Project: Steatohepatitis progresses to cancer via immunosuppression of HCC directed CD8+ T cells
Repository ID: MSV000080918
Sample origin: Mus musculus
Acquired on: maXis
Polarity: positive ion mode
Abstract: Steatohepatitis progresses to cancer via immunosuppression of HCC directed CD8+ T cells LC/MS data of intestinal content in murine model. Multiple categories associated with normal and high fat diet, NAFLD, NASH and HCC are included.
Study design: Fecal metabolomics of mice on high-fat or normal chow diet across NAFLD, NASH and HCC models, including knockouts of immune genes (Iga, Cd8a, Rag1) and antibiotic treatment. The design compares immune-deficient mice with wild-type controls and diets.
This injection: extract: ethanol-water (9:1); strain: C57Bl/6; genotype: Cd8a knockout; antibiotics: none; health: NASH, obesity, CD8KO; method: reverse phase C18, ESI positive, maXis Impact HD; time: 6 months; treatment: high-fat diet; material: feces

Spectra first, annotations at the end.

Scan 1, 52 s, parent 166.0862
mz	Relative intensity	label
120.0800	100	C8H10N+ loss of CH2O2
121.0837	10
131.0482	3
149.0602	5
166.0860	81	C9H12NO2+ precursor
Scan 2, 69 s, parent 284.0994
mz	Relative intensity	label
110.0329	5
135.0309	14	C7H5NO2+•
136.0750	6	C8H10NO+
137.0462	5
149.1328	7
152.0574	100	C7H8N2O2+•
164.9834	5
219.2090	7
257.2451	10
275.2568	12
Scan 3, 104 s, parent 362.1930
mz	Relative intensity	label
86.0953	92	C5H12N+
129.0991	18
215.1386	46	C10H19N2O3+
231.0970	40	C9H15N2O5+
242.1513	22
243.1337	100	C11H19N2O4+
249.1064	26	C9H17N2O6+
344.1830	27
360.1993	20
362.1908	74	C15H28N3O7+ precursor
Scan 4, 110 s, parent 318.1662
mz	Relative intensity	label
86.0945	67
132.1001	86
141.0639	30
143.1171	39	C7H15N2O+
159.0764	65	C6H11N2O3+
173.1278	48	C8H17N2O2+
187.0723	87	C10H9N3O+•
189.1231	65	C8H17N2O3+
316.1874	48
318.1662	100	C13H24N3O6+ precursor
Scan 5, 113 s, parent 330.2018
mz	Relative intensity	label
86.0944	44
102.0531	18
116.0705	15	C5H10NO2+
132.1022	19	C6H14NO2+
173.0916	32	C7H13N2O3+
186.1224	21	C8H16N3O2+
201.0866	54	C8H13N2O4+
213.1590	22	C11H21N2O2+
217.1182	95	C9H17N2O4+
330.2025	100	C15H28N3O5+ precursor
Scan 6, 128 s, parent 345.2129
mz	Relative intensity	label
86.0938	48
116.0679	36
186.1248	95
200.1401	28
203.0819	40
209.0937	28
214.1181	100	C9H16N3O3+
215.1386	64	C10H19N2O3+
326.1738	35
345.2122	58	C15H29N4O5+ precursor
Scan 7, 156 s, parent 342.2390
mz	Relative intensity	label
86.0952	15	C5H12N+
116.0685	5
129.1005	6
183.1491	5	C10H19N2O+
199.1802	6	C11H23N2O+
211.1437	12	C11H19N2O2+
227.1754	11	C12H23N2O2+
229.1544	70	C11H21N2O3+
230.1581	10
342.2389	100	C17H32N3O4+ precursor
Scan 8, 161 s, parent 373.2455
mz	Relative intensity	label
86.0945	85
116.0690	20
132.1009	39	C6H14NO2+
197.1293	21
215.1438	20
242.1507	44
243.1343	100	C14H17N3O+•
244.1331	24	C15H18NO2+
261.1664	21
373.2432	33	C17H33N4O5+ precursor
Scan 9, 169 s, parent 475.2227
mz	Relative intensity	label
86.0953	10	C5H12N+
120.0805	5	C8H10N+
129.1015	7	C6H13N2O+
171.0762	11	C7H11N2O3+
219.0802	12	C16H11O+
229.1554	100	C14H19N3+•
230.1590	12
344.1293	5	C19H22NO3S+
473.2883	5
475.2207	20	C20H35N4O7S+ precursor
Scan 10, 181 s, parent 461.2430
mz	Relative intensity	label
86.0949	13
116.0694	6	C5H10NO2+
120.0793	9	C8H10N+
136.0738	7
157.0967	26	C7H13N2O2+
205.0994	10
229.1560	100	C14H19N3+•
230.1572	15
459.2592	15
461.2431	39	C20H37N4O6S+ precursor
Scan 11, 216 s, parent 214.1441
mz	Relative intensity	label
81.0694	8	C6H9+
99.0783	6
116.0699	80	C5H10NO2+ loss of C6H10O
117.0710	9
125.0745	6
167.1040	6
168.1381	11	C10H18NO+ loss of CH2O2
196.1321	12	C11H18NO2+ loss of H2O
201.0988	6
214.1440	100	C11H20NO3+ precursor
Scan 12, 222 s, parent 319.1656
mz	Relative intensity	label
134.0599	20	C8H8NO+
148.0750	81	C9H10NO+
166.0854	100	C9H12NO2+
167.0898	14
194.0817	78
195.0840	10
273.1587	27	C16H21N2O2+ loss of CH2O2
291.1714	22
301.1544	81	C17H21N2O3+ loss of H2O
319.1652	92	C17H23N2O4+ precursor

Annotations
1 (166.0862): Ion formula C9H12NO2+; adduct and structure open. (p = 1.00).
Chance of each structure: 30% Cinnamic acid, O=C(O)C=Cc1ccccc1 as [M+NH4]+ | 6% Phenylalanine, NC(Cc1ccccc1)C(=O)O as [M+H]+ | 64% other
2 (284.0994): Ion C10H14N5O5+, likely [M+H]+ of C10H13N5O5; structure open. Likely class: Purine nucleosides. (p = 0.90).
Chance of each structure for C10H13N5O5 [M+H]+: 22% Guanosine, Nc1nc2c(ncn2C2OC(CO)C(O)C2O)c(=O)[nH]1 | 4% Crotonoside, Nc1nc(O)nc2c1ncn2C1OC(CO)C(O)C1O | 74% other
3 (362.1930): Ion C15H28N3O7+, likely [M+H]+ of C15H27N3O7; structure open.
4 (318.1662): Ion C13H24N3O6+, likely [M+H]+ of C13H23N3O6; structure open. (p = 0.96)
5 (330.2018): Ion C15H28N3O5+, likely [M+H]+ of C15H27N3O5; structure open. (p = 0.96).
Chance of each structure for C15H27N3O5 [M+H]+: 20% Ile-Pro-Thr, CCC(C)C(N)C(=O)N1CCCC1C(=O)NC(C(=O)O)C(C)O | 6% Leu-Pro-Thr, CC(C)CC(N)C(=O)N1CCCC1C(=O)NC(C(=O)O)C(C)O | 3% Ile-Thr-Pro, CCC(C)C(N)C(=O)NC(C(=O)N1CCCC1C(=O)O)C(C)O | 71% other
6 (345.2129): Ion C15H29N4O5+, likely [M+H]+ of C15H28N4O5; structure open. (p = 0.95)
7 (342.2390): [M+H]+ of C17H31N3O4: diprotin A, CCC(C)C(N)C(=O)N1CCCC1C(=O)NC(C(=O)O)C(C)CC, or an isomer much like it. Likely class: Carboxylic acids and derivatives. (p = 0.91).
Chance of each structure for C17H31N3O4 [M+H]+: 32% diprotin A, CCC(C)C(N)C(=O)N1CCCC1C(=O)NC(C(=O)O)C(C)CC | 6% Leu-Pro-Ile, CCC(C)C(NC(=O)C1CCCN1C(=O)C(N)CC(C)C)C(=O)O | 4% Ile-Pro-Leu, CCC(C)C(N)C(=O)N1CCCC1C(=O)NC(CC(C)C)C(=O)O | 3% Leu-Pro-Leu, CC(C)CC(N)C(=O)N1CCCC1C(=O)NC(CC(C)C)C(=O)O | 55% other
8 (373.2455): Ion C17H33N4O5+, likely [M+H]+ of C17H32N4O5; structure open. (p = 0.94)
9 (475.2227): Ion C20H35N4O7S+, likely [M+H]+ of C20H34N4O7S; structure open. (p = 0.92).
Chance of each structure for C20H34N4O7S [M+H]+: 12% CCC(C)C(NC(=O)C1CCCN1C(=O)C(CCSC)NC(=O)C(N)CC(=O)O)C(=O)O (in silico) | 4% CSCCC(NC(=O)C(N)CC(=O)O)C(=O)N1CCCC1C(=O)NC(CC(C)C)C(=O)O (in silico) | 84% other
10 (461.2430): Ion C20H37N4O6S+, likely [M+H]+ of C20H36N4O6S; structure open. Likely class: Carboxylic acids and derivatives. (p = 0.91).
Chance of each structure for C20H36N4O6S [M+H]+: 13% CCC(C)C(NC(=O)C1CCCN1C(=O)C(CCSC)NC(=O)C(N)C(C)O)C(=O)O (in silico) | 6% CSCCC(NC(=O)C(N)C(C)O)C(=O)N1CCCC1C(=O)NC(CC(C)C)C(=O)O (in silico) | 81% other
11 (214.1441): Ion C11H20NO3+, likely [M+H]+ of C11H19NO3; structure open. Likely class: Carboxylic acids and derivatives.
12 (319.1656): Ion C17H23N2O4+, likely [M+H]+ of C17H22N2O4; structure open.
